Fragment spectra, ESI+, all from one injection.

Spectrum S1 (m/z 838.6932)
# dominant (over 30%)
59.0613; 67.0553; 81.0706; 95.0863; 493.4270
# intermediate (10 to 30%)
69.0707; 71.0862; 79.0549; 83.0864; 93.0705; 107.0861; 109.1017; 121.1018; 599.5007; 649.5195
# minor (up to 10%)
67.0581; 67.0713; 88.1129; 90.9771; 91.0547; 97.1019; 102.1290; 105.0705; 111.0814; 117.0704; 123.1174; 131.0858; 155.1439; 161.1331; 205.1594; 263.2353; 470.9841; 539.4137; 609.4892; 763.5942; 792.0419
Lipid: TG 50:7 (C53H88O6, [M+NH4]+). Retention 12.0 min.
Peak assignments: m/z 649.5195 C43H69O4+; m/z 609.4892 C40H65O4+; m/z 539.4137 C35H55O4+; m/z 493.4270 C31H57O4+; m/z 205.1594 C14H21O+; m/z 161.1331 C12H17+; m/z 155.1439 C10H19O+; m/z 131.0858 C10H11+; m/z 123.1174 C9H15+; m/z 121.1018 C9H13+; m/z 117.0704 C9H9+; m/z 111.0814 C7H11O+; m/z 109.1017 C8H13+; m/z 107.0861 C8H11+; m/z 105.0705 C8H9+; m/z 102.1290 C6H16N+; m/z 97.1019 C7H13+; m/z 95.0863 C7H11+; m/z 93.0705 C7H9+; m/z 91.0547 C7H7+; m/z 88.1129 C5H14N+; m/z 83.0864 C6H11+; m/z 81.0706 C6H9+; m/z 79.0549 C6H7+; m/z 71.0862 C5H11+; m/z 69.0707 C5H9+; m/z 67.0553 C5H7+

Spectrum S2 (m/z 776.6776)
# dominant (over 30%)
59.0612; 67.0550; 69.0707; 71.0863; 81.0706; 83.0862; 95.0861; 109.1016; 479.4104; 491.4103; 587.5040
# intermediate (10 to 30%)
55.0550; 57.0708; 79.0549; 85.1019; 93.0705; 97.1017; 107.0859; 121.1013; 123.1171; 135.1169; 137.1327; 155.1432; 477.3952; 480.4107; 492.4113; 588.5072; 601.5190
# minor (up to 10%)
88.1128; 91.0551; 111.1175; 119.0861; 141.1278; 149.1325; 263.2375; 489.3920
triacylglycerol; TG 45:3; C48H86O6; [M+NH4]+. Retention 12.0 min.
Peak assignments: m/z 601.5190 C39H69O4+; m/z 587.5040 C38H67O4+; m/z 491.4103 C31H55O4+; m/z 479.4104 C30H55O4+; m/z 477.3952 C30H53O4+; m/z 263.2375 C18H31O+; m/z 155.1432 C10H19O+; m/z 149.1325 C11H17+; m/z 141.1278 C9H17O+; m/z 137.1327 C10H17+; m/z 135.1169 C10H15+; m/z 123.1171 C9H15+; m/z 121.1013 C9H13+; m/z 119.0861 C9H11+; m/z 111.1175 C8H15+; m/z 109.1016 C8H13+; m/z 107.0859 C8H11+; m/z 97.1017 C7H13+; m/z 95.0861 C7H11+; m/z 93.0705 C7H9+; m/z 91.0551 C7H7+; m/z 88.1128 C5H14N+; m/z 85.1019 C6H13+; m/z 83.0862 C6H11+; m/z 81.0706 C6H9+; m/z 79.0549 C6H7+; m/z 71.0863 C5H11+; m/z 69.0707 C5H9+; m/z 67.0550 C5H7+; m/z 57.0708 C4H9+; m/z 55.0550 C4H7+

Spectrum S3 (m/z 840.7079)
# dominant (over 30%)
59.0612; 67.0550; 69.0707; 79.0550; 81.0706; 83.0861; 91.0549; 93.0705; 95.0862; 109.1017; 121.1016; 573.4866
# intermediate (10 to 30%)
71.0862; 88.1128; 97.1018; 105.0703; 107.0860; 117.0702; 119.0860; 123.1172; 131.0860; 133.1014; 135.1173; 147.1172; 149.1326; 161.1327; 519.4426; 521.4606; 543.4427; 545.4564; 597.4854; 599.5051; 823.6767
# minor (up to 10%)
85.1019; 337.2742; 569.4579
Ion formula C53H94NO6+; adduct and structure open. Class: Glycerolipids. Confidence 0.99. Retention 12.2 min.
Peak assignments: m/z 599.5051 C39H67O4+; m/z 573.4866 C37H65O4+; m/z 569.4579 C37H61O4+; m/z 545.4564 C35H61O4+; m/z 543.4427 C35H59O4+; m/z 521.4606 C33H61O4+; m/z 519.4426 C33H59O4+; m/z 337.2742 C21H37O3+; m/z 161.1327 C12H17+; m/z 149.1326 C11H17+; m/z 147.1172 C11H15+; m/z 135.1173 C10H15+; m/z 133.1014 C10H13+; m/z 131.0860 C10H11+; m/z 123.1172 C9H15+; m/z 121.1016 C9H13+; m/z 119.0860 C9H11+; m/z 117.0702 C9H9+; m/z 109.1017 C8H13+; m/z 107.0860 C8H11+; m/z 105.0703 C8H9+; m/z 97.1018 C7H13+; m/z 95.0862 C7H11+; m/z 93.0705 C7H9+; m/z 91.0549 C7H7+; m/z 85.1019 C6H13+; m/z 83.0861 C6H11+; m/z 81.0706 C6H9+; m/z 79.0550 C6H7+; m/z 71.0862 C5H11+; m/z 69.0707 C5H9+; m/z 67.0550 C5H7+

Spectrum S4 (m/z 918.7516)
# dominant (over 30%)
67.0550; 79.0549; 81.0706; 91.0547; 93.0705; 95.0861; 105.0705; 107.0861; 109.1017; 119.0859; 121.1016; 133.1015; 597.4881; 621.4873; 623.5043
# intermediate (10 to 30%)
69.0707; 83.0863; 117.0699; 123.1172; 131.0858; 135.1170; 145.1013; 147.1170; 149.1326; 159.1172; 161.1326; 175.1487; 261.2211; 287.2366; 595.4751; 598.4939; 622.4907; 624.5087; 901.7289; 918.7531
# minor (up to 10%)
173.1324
Level 3: TG 56:9 | C59H96O6 | [M+NH4]+. Retention 12.2 min.
Peak assignments: m/z 918.7531 C59H100NO6+ (precursor); m/z 901.7289 C59H97O6+; m/z 623.5043 C41H67O4+; m/z 621.4873 C41H65O4+; m/z 597.4881 C39H65O4+; m/z 595.4751 C39H63O4+; m/z 287.2366 C20H31O+; m/z 261.2211 C18H29O+; m/z 175.1487 C13H19+; m/z 173.1324 C13H17+; m/z 161.1326 C12H17+; m/z 159.1172 C12H15+; m/z 149.1326 C11H17+; m/z 147.1170 C11H15+; m/z 145.1013 C11H13+; m/z 135.1170 C10H15+; m/z 133.1015 C10H13+; m/z 131.0858 C10H11+; m/z 123.1172 C9H15+; m/z 121.1016 C9H13+; m/z 119.0859 C9H11+; m/z 117.0699 C9H9+; m/z 109.1017 C8H13+; m/z 107.0861 C8H11+; m/z 105.0705 C8H9+; m/z 95.0861 C7H11+; m/z 93.0705 C7H9+; m/z 91.0547 C7H7+; m/z 83.0863 C6H11+; m/z 81.0706 C6H9+; m/z 79.0549 C6H7+; m/z 69.0707 C5H9+; m/z 67.0550 C5H7+

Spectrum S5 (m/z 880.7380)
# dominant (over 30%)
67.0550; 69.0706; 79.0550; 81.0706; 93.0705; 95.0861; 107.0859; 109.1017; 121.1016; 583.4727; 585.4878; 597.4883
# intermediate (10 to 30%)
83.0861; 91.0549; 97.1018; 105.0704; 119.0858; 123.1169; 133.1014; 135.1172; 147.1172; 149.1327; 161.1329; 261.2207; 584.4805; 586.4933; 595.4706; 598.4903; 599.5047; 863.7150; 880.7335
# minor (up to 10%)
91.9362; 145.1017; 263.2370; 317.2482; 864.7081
Lipid: TG 53:7 (C56H94O6, [M+NH4]+). Retention 12.2 min.
Peak assignments: m/z 880.7335 C56H98NO6+ (precursor); m/z 864.7081 C55H94NO6+; m/z 863.7150 C56H95O6+; m/z 599.5047 C39H67O4+; m/z 597.4883 C39H65O4+; m/z 585.4878 C38H65O4+; m/z 584.4805 C38H64O4+•; m/z 583.4727 C38H63O4+; m/z 317.2482 C21H33O2+; m/z 263.2370 C18H31O+; m/z 261.2207 C18H29O+; m/z 161.1329 C12H17+; m/z 149.1327 C11H17+; m/z 147.1172 C11H15+; m/z 145.1017 C11H13+; m/z 135.1172 C10H15+; m/z 133.1014 C10H13+; m/z 123.1169 C9H15+; m/z 121.1016 C9H13+; m/z 119.0858 C9H11+; m/z 109.1017 C8H13+; m/z 107.0859 C8H11+; m/z 105.0704 C8H9+; m/z 97.1018 C7H13+; m/z 95.0861 C7H11+; m/z 93.0705 C7H9+; m/z 91.0549 C7H7+; m/z 83.0861 C6H11+; m/z 81.0706 C6H9+; m/z 79.0550 C6H7+; m/z 69.0706 C5H9+; m/z 67.0550 C5H7+

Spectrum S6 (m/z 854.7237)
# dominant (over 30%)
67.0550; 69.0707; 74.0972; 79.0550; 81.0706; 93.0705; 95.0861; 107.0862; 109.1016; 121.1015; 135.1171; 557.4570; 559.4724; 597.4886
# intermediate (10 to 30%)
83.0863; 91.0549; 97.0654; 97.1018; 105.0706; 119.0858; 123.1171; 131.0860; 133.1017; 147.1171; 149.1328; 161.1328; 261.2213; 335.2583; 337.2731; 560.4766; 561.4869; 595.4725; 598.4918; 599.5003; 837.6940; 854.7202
Ion formula C54H96NO6+; adduct and structure open. Class: Glycerolipids. Confidence 0.98. Retention 12.2 min.
Peak assignments: m/z 854.7202 C54H96NO6+ (precursor); m/z 597.4886 C39H65O4+; m/z 595.4725 C39H63O4+; m/z 561.4869 C36H65O4+; m/z 559.4724 C36H63O4+; m/z 557.4570 C36H61O4+; m/z 337.2731 C21H37O3+; m/z 335.2583 C21H35O3+; m/z 261.2213 C18H29O+; m/z 161.1328 C12H17+; m/z 149.1328 C11H17+; m/z 147.1171 C11H15+; m/z 135.1171 C10H15+; m/z 133.1017 C10H13+; m/z 131.0860 C10H11+; m/z 123.1171 C9H15+; m/z 121.1015 C9H13+; m/z 119.0858 C9H11+; m/z 109.1016 C8H13+; m/z 107.0862 C8H11+; m/z 105.0706 C8H9+; m/z 97.1018 C7H13+; m/z 97.0654 C6H9O+; m/z 95.0861 C7H11+; m/z 93.0705 C7H9+; m/z 91.0549 C7H7+; m/z 83.0863 C6H11+; m/z 81.0706 C6H9+; m/z 79.0550 C6H7+; m/z 69.0707 C5H9+; m/z 67.0550 C5H7+

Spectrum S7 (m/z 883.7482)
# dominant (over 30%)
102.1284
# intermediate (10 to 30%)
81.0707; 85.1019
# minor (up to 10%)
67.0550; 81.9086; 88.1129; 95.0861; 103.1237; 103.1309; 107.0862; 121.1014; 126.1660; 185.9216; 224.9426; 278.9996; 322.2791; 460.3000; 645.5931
Ion formula C55H99N2O6+; adduct and structure open. This ion alone may not settle the call. Confidence 0.92. Retention 12.3 min.
Peak assignments: m/z 121.1014 C9H13+; m/z 107.0862 C8H11+; m/z 103.1237 C5H15N2+; m/z 102.1284 C6H16N+; m/z 95.0861 C7H11+; m/z 88.1129 C5H14N+; m/z 85.1019 C6H13+; m/z 81.0707 C6H9+; m/z 67.0550 C5H7+

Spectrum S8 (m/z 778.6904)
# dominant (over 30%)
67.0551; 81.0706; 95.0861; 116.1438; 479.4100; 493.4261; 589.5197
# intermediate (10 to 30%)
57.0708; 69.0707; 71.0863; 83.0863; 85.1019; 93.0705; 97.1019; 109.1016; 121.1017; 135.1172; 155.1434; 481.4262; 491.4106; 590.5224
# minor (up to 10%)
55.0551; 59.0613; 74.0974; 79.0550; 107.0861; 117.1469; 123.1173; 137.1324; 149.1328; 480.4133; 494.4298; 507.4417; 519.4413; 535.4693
Ion formula C48H92NO6+; adduct and structure open. Class: Glycerolipids. Confidence 0.94. Retention 12.3 min.
Peak assignments: m/z 589.5197 C38H69O4+; m/z 519.4413 C33H59O4+; m/z 507.4417 C32H59O4+; m/z 493.4261 C31H57O4+; m/z 491.4106 C31H55O4+; m/z 481.4262 C30H57O4+; m/z 479.4100 C30H55O4+; m/z 155.1434 C10H19O+; m/z 149.1328 C11H17+; m/z 137.1324 C10H17+; m/z 135.1172 C10H15+; m/z 123.1173 C9H15+; m/z 121.1017 C9H13+; m/z 109.1016 C8H13+; m/z 107.0861 C8H11+; m/z 97.1019 C7H13+; m/z 95.0861 C7H11+; m/z 93.0705 C7H9+; m/z 85.1019 C6H13+; m/z 83.0863 C6H11+; m/z 81.0706 C6H9+; m/z 79.0550 C6H7+; m/z 71.0863 C5H11+; m/z 69.0707 C5H9+; m/z 67.0551 C5H7+; m/z 57.0708 C4H9+; m/z 55.0551 C4H7+

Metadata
Organism: Homo sapiens
Sample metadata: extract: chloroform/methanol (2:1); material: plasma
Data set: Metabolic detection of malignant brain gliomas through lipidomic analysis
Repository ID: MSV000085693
